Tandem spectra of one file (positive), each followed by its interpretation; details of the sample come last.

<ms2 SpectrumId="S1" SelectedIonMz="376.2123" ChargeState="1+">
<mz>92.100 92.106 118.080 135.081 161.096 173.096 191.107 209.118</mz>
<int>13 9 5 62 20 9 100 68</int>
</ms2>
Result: Fragment formulas: 209.118 C12H17O3+, 191.107 C12H15O2+, 161.096 C11H13O+, 135.081 C9H11O+. [M+NH4]+, C21H26O5, CC(C)(c1ccc(OCC(O)CO)cc1)c1ccc(OCC2CO2)cc1, Bisphenol A (2,3-dihydroxypropyl) glycidyl ether [level 2]. tR 4.1 min. Energy setting: 30.

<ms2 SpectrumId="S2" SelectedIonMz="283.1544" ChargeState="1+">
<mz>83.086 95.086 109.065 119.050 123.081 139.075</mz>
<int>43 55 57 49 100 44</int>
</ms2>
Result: Ion formula C15H23O5+; adduct and structure open. tR 4.1 min. Energy setting: 30.

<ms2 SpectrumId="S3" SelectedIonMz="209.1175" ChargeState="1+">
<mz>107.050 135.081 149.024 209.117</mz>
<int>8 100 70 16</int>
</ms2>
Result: Peaks explained: 135.081 C9H11O+, 107.050 C7H7O+. Ion formula C12H17O3+; adduct and structure open. May be an in-source fragment. tR 4.1 min. Energy setting: 30.

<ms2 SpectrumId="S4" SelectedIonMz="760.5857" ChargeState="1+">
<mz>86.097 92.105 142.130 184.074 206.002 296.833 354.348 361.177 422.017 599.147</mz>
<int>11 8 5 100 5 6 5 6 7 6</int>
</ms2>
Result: Level 3: PC 34:1 | C42H82NO8P | [M+H]+. tR 4.1 min. Energy setting: 30.

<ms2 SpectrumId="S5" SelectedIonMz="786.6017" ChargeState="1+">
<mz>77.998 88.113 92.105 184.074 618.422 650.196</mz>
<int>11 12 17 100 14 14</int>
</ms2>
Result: Level 3: PC 36:2 | C44H84NO8P | [M+H]+. tR 4.1 min. Energy setting: 30.

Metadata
Organism: Homo sapiens
MS platform: Thermo Q Exactive Orbitrap
Strain: A375
Method: positive ion mode, C18 reversed phase
Material: melanoma cells
Extract: methanol
Sample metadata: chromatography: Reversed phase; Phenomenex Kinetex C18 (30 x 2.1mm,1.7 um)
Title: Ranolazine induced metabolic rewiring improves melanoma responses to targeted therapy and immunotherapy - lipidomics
